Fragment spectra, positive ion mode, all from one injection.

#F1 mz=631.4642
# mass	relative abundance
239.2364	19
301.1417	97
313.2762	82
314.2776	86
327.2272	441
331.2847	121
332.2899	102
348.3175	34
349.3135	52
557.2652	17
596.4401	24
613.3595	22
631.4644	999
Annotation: No confident match or formula. RT = 2.5 min

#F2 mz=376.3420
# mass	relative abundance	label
57.0722	23
71.0870	23
95.0864	26
267.2671	205	C18H35O+
285.2769	61	C18H37O2+ loss of C3H9NO2
341.3054	999	C21H41O3+ loss of H2O + NH3
359.3154	623	C21H43O4+ loss of NH3
376.3423	204	C21H46NO4+ (precursor)
Annotation: Ion C21H46NO4+, likely [M+NH4]+ of C21H42O4; structure open. Confidence 1.00. RT = 3.6 min

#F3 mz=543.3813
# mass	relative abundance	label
149.0722	50
265.2528	35
294.2768	46
336.2899	194	C21H38NO2+
413.3192	999	C23H45N2O2S+
525.3698	489	C29H53N2O4S+ loss of H2O
543.3845	439	C29H55N2O5S+ (precursor)
Annotation: Ion C29H55N2O5S+, likely [M+H]+ of C29H54N2O5S; structure open. Confidence 0.95. RT = 3.2 min.
Ranked candidates for C29H54N2O5S [M+H]+: CCCCCCCCC=CCCCCCCCC(=O)SCCNC(=O)CCNC(=O)C(O)C(C)(C)CO (in silico): 17% | other: 83%

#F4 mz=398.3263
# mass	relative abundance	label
81.0704	54	C6H9+
95.0847	55	C7H11+
121.1011	62	C9H13+
131.0853	61	C10H11+
173.1310	48
177.1620	60
201.1615	49
205.1937	56	C15H25+
271.2406	359	C20H31+
289.2531	671	C20H33O+
338.2955	317
363.2892	381	C23H39O3+ loss of H2O + NH3
381.3013	999	C23H41O4+ loss of NH3
398.3233	684	C23H44NO4+ (precursor)
Annotation: The ion is C23H44NO4+. Likely class: Glycerolipids. Confidence 1.00. RT = 2.5 min

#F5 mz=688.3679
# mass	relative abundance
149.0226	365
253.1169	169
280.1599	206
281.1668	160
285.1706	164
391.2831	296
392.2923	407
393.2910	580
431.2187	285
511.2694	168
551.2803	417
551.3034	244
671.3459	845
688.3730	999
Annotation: Unknown. RT = 3.7 min

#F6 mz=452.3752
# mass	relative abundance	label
121.1014	49	C9H13+
131.0842	26
133.1010	29
135.1178	47
145.1015	27
205.1928	27
239.1486	31
259.2061	23
325.2884	58	C24H37+
343.2984	477	C24H39O+
361.3139	41
417.3366	189	C27H45O3+ loss of H2O + NH3
435.3468	999	C27H47O4+ loss of NH3
452.3732	429	C27H50NO4+ (precursor)
Annotation: [M+NH4]+ of MG 24:4, C27H46O4. Confidence 0.91. RT = 3.6 min

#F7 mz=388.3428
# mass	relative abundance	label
57.0723	27
71.0860	38
83.0502	26
101.0603	120	C5H9O2+
111.0442	212	C6H7O2+
129.0546	646	C6H9O3+
147.0650	195	C6H11O4+
241.1799	194
259.1898	285	C14H27O4+
371.3166	999	C22H43O4+ loss of NH3
388.3423	171	C22H46NO4+ (precursor)
Annotation: The ion is C22H46NO4+. Likely class: Fatty Acyls. Confidence 1.00. RT = 3.4 min

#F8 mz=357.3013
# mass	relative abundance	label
69.0709	50
81.0706	60	C6H9+
83.0863	53	C6H11+
95.0863	69	C7H11+
97.1006	47	C7H13+
109.1013	50	C8H13+
121.1009	132	C9H13+
135.1165	152	C10H15+
149.1320	90	C11H17+
247.2419	424	C18H31+
265.2528	737	C18H33O+ loss of C3H8O3
283.2626	162	C18H35O2+ loss of C3H6O2
339.2898	999	C21H39O3+ loss of H2O
357.2999	820	C21H41O4+ (precursor)
Annotation: C21H40O4, seen as [M+H]+: MG 18:1. The chain is known only by its carbons and double bonds. RT = 2.7 min

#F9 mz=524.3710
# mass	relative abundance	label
86.0961	6
104.1079	35	C5H14NO+
124.9985	9
184.0726	170	C5H15NO4P+
258.1106	5
341.3010	13
447.2868	6
506.3553	103
522.6979	8
524.3700	999	C26H55NO7P+ (precursor)
Annotation: Lipid: LPC 18:0 (C26H54NO7P, [M+H]+). The spectrum gives chain length, not branching or attachment site. RT = 2.3 min

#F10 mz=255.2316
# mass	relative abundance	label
55.0582	124
69.0706	113	C5H9+
81.0722	92
97.1003	95	C7H13+
111.0784	87
121.0997	108
135.1146	153
149.1313	123
163.1463	95
167.1456	106
219.2112	426	C16H27+ loss of 2 H2O
237.1882	135
237.2201	601	C16H29O+ loss of H2O
255.2309	999	C16H31O2+ (precursor)
Annotation: The ion is C16H31O2+. Confidence 1.00. RT = 2.2 min

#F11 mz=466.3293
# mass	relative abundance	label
155.0100	14
294.3161	412	C20H40N+
312.3264	211	C20H42NO+
392.2920	53	C20H43NO4P+ loss of C3H6O2
423.2904	18
448.3192	204	C23H47NO5P+ loss of H2O
466.3301	999	C23H49NO6P+ (precursor)
Annotation: Ion C23H49NO6P+, likely [M+H]+ of C23H48NO6P; structure open. Confidence 0.98. RT = 2.8 min

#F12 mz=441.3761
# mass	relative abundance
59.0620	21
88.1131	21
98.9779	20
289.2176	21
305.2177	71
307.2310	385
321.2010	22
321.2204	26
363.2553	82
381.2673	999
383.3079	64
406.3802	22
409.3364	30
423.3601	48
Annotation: No annotation. RT = 3.5 min

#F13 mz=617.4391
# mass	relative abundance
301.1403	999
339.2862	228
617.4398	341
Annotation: No confident match or formula. RT = 3.3 min

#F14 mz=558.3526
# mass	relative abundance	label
291.1645	82
323.2320	27
411.3286	31
417.3337	785	C27H45O3+
417.3779	31
459.2208	236
461.2228	65
500.3914	34
515.2957	52
520.2671	234
523.3790	43
523.4455	35
540.3350	26
558.3555	999	C29H53NO7P+ (precursor)
Annotation: [M+H]+ of LPE 24:4, C29H52NO7P (rule-based lipid annotation). The chain is known only by its carbons and double bonds. RT = 2.5 min

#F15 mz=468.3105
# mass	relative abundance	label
89.0601	35	C4H9O2+
133.0844	56
177.1102	35
253.2499	16
283.1748	287
296.2969	51
307.2428	30
327.2898	615	C20H39O3+
407.2555	72	C20H40O6P+ loss of C2H7NO
433.3374	20
433.3633	25
450.3037	204
451.3561	128
468.3082	999	C22H47NO7P+ (precursor)
Annotation: LPE 17:0, C22H46NO7P, [M+H]+; lysophosphatidylethanolamine by its class-specific fragments. RT = 2.0 min

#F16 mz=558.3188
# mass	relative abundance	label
291.1562	24
358.3118	22
417.2988	999	C26H41O4+
460.2694	30
497.1875	51
540.3292	31
541.2636	22
558.3223	808	C28H49NO8P+ (precursor)
Annotation: The ion is C28H49NO8P+. Likely class: Glycerophospholipids. Confidence 0.97. RT = 1.9 min

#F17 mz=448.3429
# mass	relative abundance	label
131.0855	172	C10H11+
145.1008	158	C11H13+
147.1161	97	C11H15+
157.1025	112
159.1163	100	C12H15+
171.1174	125	C13H15+
185.1315	122	C14H17+
187.1454	103
241.1949	98	C18H25+
321.2530	223
339.2675	347	C24H35O+
413.3042	194	C27H41O3+ loss of H2O + NH3
431.3164	963	C27H43O4+ loss of NH3
448.3421	999	C27H46NO4+ (precursor)
Annotation: The ion is C27H46NO4+. Confidence 1.00. RT = 2.6 min

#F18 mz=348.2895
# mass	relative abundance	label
91.0547	83	C7H7+
119.0855	844	C9H11+
304.3004	31
313.2756	45
331.0020	21
331.2027	189
331.2688	28
331.2836	17
348.2894	999	C22H38NO2+ (precursor)
Annotation: The ion is C22H38NO2+. Confidence 1.00. RT = 2.0 min

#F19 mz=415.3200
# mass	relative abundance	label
59.0625	111
88.1157	38
107.0878	38
119.0859	60	C9H11+
137.1362	33
173.0910	32
295.1996	56
341.1525	30
351.3058	69	C26H39+ loss of CH2O2 + H2O
361.2927	50
379.2964	125
379.3159	66
397.3108	361	C27H41O2+ loss of H2O
415.3217	999	C27H43O3+ (precursor)
Annotation: The ion is C27H43O3+. Confidence 1.00. RT = 1.9 min.
Ranked candidates: Calcitetrol, C=C1C(=CC=C2CCCC3(C)C2CCC3C(C)CCC(O)C(C)(C)O)CC(O)CC1O as [M+H-H2O]+: 19% | C=C1C(=CC=C2C=CCC3(C)C2CCC3C(C)CCCC(C)(C)O)CC(O)CC1O as [M+H]+: 8% | other: 73%

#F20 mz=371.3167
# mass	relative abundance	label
55.0566	34
57.0740	43
59.0626	114
71.0872	55
83.0504	64
101.0599	214	C5H9O2+
111.0443	325	C6H7O2+
129.0540	878	C6H9O3+
147.0647	219	C6H11O4+
241.1785	210	C14H25O3+
259.1911	285	C14H27O4+
268.9718	27
326.3240	32
371.3153	999	C22H43O4+ (precursor)
Annotation: The ion is C22H43O4+. Confidence 1.00. RT = 3.4 min

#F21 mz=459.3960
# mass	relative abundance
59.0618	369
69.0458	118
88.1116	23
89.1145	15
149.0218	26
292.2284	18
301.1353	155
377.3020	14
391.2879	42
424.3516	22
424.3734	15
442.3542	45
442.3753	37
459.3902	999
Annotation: No confident match or formula. RT = 3.7 min

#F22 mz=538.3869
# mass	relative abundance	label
104.1079	26
124.9992	7	C2H6O4P+
184.0723	112	C5H15NO4P+
212.9997	14
283.2654	18
403.2266	9
404.2130	38
461.3097	10
477.2423	18
478.2520	160
497.2818	13
520.3730	56	C27H55NO6P+ loss of H2O
521.4083	6
538.3838	999	C27H57NO7P+ (precursor)
Annotation: Level 3: LPC 19:0 | C27H56NO7P | [M+H]+. RT = 2.8 min

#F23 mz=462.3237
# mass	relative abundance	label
135.1181	21
149.1307	62
205.1927	38
233.1512	27
283.2039	21
301.2159	999	C20H29O2+
318.2430	99	C20H32NO2+
319.2260	231	C20H31O3+
341.0158	27
343.1946	127
402.2285	46
427.3087	21
429.0809	41
445.2942	67	C27H41O5+ loss of NH3
Annotation: The ion is C27H44NO5+. Confidence 0.99. RT = 1.8 min

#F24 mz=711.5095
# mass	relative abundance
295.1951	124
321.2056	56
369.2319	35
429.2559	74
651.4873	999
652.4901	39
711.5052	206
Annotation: Unknown. RT = 2.6 min

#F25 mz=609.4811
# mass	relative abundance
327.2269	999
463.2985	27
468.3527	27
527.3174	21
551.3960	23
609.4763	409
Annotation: Not annotated. RT = 2.5 min

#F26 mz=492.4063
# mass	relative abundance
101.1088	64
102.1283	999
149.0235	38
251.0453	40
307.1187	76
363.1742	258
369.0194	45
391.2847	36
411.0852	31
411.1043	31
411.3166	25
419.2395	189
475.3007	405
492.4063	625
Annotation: Unknown. RT = 3.4 min

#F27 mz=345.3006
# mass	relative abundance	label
57.0719	52
71.0862	42	C5H11+
81.0702	26
85.1018	30
95.0858	48	C7H11+
109.1000	33
123.1163	22
235.2416	22
253.2521	227	C17H33O+ loss of C3H8O3
271.2634	55	C17H35O2+ loss of C3H6O2
285.1652	48
327.2890	999	C20H39O3+ loss of H2O
328.0812	73
345.3012	349	C20H41O4+ (precursor)
Annotation: The ion is C20H41O4+. Likely class: Glycerolipids. Confidence 1.00. RT = 3.1 min

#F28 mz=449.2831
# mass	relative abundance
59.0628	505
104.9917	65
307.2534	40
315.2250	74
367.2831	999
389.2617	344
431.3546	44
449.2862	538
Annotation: No annotation. RT = 3.1 min

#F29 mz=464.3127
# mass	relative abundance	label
95.0861	6
155.0099	7
173.0214	8
292.2993	226	C20H38N+
303.2325	67	C20H31O2+
310.3096	164	C20H40NO+
321.2452	10
390.2766	31	C20H41NO4P+ loss of C3H6O2
446.3015	145	C23H45NO5P+ loss of H2O
447.3149	34
464.3139	999	C23H47NO6P+ (precursor)
Annotation: [M+H]+ of LPE O-18:2, C23H46NO6P. Confidence 0.94. RT = 2.1 min

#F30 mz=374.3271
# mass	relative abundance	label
69.0717	45
81.0710	53
83.0865	48
95.0863	67	C7H11+
109.1015	50	C8H13+
121.1011	137	C9H13+
135.1165	154	C10H15+
149.1320	84	C11H17+
247.2419	439	C18H31+
265.2524	801	C18H33O+
283.2632	166	C18H35O2+ loss of C3H9NO2
339.2894	999	C21H39O3+ loss of H2O + NH3
357.2997	610	C21H41O4+ loss of NH3
374.3266	266	C21H44NO4+ (precursor)
Annotation: [M+NH4]+ of MG 18:1, C21H40O4. Confidence 0.91. RT = 2.9 min

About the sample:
Source: Mus musculus
Genotype: wild type
Method: QTOF positive mode
Material: macrophages
Treatment: palmitate + oleate
Project: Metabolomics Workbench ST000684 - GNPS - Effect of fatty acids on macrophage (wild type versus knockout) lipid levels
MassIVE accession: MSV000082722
